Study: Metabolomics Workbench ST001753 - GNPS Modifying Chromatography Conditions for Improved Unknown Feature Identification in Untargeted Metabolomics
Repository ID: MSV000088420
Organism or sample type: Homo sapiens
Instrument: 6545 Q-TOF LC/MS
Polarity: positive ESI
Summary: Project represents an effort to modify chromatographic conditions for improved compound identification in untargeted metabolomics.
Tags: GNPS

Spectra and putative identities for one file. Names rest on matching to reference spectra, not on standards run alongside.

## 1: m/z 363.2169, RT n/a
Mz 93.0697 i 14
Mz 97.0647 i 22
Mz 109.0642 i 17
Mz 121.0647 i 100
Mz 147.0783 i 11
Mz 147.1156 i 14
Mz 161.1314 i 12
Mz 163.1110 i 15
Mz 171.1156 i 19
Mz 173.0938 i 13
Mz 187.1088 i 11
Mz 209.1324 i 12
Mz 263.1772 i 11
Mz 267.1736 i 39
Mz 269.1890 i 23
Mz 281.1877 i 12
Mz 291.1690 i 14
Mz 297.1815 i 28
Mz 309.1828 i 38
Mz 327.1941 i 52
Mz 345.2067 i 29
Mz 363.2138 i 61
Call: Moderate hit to Hydrocortisone, CC12CCC(=O)C=C1CCC1C2C(O)CC2(C)C1CCC2(O)C(=O)CO; C21H30O5 as [M+H]+. The formula is firmer than the structure.

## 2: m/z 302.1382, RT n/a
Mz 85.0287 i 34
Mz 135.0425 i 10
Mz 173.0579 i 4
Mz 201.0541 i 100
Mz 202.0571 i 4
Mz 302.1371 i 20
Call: The ion is C17H20NO4+.

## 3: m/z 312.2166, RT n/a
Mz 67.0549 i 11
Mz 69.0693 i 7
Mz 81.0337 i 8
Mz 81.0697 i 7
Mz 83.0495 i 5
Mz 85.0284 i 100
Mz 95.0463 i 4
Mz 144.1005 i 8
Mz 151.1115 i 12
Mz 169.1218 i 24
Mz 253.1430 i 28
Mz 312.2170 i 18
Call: CAR 10:2, C17H29NO4, [M+H]+; acylcarnitine by its class-specific fragments.

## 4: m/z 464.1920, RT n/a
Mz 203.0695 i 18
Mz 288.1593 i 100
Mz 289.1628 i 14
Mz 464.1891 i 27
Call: C23H30NO9+; most likely C23H29NO9 as [M+H]+. No structure assigned.
Structure candidates for C23H29NO9 [M+H]+, most likely first: 20% COc1cc(C=CC=CC(=O)N2CCCCC2)ccc1OC1OC(C(=O)O)C(O)C(O)C1O (in silico); 80% not listed

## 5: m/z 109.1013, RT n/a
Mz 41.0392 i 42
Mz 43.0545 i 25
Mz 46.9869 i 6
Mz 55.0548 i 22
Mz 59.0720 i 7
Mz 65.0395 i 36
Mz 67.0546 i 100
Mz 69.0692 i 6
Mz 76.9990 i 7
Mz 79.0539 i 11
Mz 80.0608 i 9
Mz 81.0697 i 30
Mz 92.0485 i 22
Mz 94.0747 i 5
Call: The ion is C8H13+.

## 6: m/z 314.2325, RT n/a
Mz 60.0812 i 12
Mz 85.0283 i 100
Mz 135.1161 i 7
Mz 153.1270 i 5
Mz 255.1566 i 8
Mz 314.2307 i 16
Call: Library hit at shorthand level: CAR 10:1 | C17H32NO4 | [M]+.

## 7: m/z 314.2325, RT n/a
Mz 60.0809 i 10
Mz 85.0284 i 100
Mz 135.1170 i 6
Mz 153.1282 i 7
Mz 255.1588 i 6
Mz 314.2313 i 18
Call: Fragments are those of a acylcarnitine. Mass fits CAR 10:1, C17H31NO4, as [M+H]+.

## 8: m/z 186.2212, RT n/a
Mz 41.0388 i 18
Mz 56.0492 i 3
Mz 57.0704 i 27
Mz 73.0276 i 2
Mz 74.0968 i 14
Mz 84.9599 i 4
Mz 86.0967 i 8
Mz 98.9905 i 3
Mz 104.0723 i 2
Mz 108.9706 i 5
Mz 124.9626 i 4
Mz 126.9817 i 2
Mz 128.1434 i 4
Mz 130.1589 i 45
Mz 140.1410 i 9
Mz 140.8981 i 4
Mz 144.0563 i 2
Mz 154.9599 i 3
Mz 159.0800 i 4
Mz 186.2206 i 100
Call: The ion is C12H28N+. Class: Organonitrogen compounds.

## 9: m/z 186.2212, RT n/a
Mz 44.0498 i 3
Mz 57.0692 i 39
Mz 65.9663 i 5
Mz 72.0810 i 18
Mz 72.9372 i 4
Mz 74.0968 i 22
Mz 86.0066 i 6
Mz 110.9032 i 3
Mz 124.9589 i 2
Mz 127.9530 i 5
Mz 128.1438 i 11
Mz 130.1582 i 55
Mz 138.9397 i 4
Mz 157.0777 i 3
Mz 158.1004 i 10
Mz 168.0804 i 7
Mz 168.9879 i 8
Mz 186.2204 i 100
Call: The ion is C12H28N+.

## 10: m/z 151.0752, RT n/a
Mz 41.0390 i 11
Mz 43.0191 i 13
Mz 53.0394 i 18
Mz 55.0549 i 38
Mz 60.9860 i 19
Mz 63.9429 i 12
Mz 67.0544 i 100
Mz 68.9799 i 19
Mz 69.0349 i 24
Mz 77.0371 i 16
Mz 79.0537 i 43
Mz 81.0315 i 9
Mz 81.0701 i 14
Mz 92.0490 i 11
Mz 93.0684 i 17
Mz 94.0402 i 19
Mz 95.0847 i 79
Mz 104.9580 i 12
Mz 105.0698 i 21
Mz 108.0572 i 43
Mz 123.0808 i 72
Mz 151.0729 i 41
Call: The ion is C9H11O2+.
Structure candidates for C9H10O2 [M+H]+, most likely first: 9% CC1=CC(=O)C(C)=C(C)C1=O; 3% CC=Cc1ccc(C)c(=O)o1 (in silico); 88% not listed

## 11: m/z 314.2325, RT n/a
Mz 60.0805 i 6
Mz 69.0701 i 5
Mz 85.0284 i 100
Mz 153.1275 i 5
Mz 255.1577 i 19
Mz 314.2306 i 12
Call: [M]+ of CAR 10:1, C17H32NO4; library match, given at the level the spectrum supports.

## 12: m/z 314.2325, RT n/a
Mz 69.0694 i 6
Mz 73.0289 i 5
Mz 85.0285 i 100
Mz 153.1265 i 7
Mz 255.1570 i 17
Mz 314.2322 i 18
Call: Level 3: CAR 10:1 | C17H31NO4 | [M+H]+.

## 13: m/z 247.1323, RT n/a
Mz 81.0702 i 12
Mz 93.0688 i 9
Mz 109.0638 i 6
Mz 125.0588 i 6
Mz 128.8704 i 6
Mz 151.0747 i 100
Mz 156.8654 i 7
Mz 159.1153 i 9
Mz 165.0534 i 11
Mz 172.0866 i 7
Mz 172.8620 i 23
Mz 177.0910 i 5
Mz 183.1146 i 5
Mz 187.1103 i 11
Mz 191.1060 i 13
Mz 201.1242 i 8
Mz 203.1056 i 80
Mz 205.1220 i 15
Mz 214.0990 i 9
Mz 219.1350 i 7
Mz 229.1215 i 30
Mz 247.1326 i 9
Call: The ion is C15H19O3+.
Structure candidates for C15H20O4 [M+H-H2O]+, most likely first: 36% Gamma-CEHC, Cc1c(O)cc2c(c1C)OC(C)(CCC(=O)O)CC2; 8% Cc1cc2c(c(C)c1O)CCC(C)(CCC(=O)O)O2; 6% Cc1cc(O)c(C)c2c1OC(C)(CCC(=O)O)CC2; 50% not listed

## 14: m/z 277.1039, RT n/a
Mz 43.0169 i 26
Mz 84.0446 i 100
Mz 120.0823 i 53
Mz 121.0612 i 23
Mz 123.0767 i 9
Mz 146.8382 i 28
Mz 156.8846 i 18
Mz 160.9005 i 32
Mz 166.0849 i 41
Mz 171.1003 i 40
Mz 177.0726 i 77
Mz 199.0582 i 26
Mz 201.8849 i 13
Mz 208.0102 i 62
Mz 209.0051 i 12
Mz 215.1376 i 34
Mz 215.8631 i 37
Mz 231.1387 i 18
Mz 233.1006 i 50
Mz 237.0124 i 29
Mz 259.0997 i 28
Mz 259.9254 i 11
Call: Unknown.

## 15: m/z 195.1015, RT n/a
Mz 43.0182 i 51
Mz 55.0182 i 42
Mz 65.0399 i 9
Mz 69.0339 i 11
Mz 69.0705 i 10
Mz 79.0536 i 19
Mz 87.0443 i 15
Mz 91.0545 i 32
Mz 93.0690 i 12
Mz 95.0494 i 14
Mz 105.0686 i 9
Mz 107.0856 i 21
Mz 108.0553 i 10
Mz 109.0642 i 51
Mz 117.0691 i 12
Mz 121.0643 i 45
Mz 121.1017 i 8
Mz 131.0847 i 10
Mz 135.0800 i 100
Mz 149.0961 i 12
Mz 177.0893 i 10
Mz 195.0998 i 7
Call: The ion is C11H15O3+.

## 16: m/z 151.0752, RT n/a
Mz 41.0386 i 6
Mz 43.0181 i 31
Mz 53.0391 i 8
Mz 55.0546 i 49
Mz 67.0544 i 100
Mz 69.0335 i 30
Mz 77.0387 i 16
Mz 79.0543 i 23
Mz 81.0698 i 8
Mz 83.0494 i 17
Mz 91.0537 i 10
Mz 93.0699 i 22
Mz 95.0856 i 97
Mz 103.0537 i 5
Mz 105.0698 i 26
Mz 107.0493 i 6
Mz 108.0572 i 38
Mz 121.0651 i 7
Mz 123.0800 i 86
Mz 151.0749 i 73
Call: The ion is C9H11O2+.

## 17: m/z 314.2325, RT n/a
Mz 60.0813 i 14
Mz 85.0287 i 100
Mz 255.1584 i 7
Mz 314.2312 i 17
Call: [M]+ of CAR 10:1, C17H32NO4; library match, given at the level the spectrum supports.

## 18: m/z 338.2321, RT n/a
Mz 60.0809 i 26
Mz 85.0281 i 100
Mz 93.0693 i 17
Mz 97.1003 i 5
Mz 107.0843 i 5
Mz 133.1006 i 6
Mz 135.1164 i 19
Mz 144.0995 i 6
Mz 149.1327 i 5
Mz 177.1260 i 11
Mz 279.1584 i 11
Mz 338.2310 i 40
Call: Lipid: CAR 12:3 (C19H31NO4, [M+H]+).

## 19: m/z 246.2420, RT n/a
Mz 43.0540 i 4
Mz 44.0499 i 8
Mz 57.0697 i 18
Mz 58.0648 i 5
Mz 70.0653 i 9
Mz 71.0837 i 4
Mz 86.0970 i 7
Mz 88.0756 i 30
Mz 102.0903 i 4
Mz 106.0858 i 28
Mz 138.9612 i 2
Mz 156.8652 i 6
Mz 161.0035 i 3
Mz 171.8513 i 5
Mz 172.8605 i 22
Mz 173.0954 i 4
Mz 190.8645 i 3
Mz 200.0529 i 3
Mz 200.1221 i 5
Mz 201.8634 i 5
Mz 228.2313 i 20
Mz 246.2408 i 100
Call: The ion is C14H32NO2+.
Structure candidates, most likely first: 35% 2-[decyl(2-hydroxyethyl)amino]ethanol, CCCCCCCCCCN(CCO)CCO as [M+H]+; 10% Myristic acid, CCCCCCCCCCCCCC(=O)O as [M+NH4]+; 55% not listed

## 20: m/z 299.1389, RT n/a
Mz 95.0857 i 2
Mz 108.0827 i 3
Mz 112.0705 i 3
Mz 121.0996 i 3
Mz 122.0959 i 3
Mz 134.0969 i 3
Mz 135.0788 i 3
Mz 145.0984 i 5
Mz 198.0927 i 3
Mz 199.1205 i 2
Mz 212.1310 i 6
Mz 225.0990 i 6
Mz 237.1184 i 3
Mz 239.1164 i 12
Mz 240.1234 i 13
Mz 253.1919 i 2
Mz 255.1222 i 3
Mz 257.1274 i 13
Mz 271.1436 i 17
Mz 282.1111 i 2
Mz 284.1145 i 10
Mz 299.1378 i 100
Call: The ion is C17H19N2O3+.
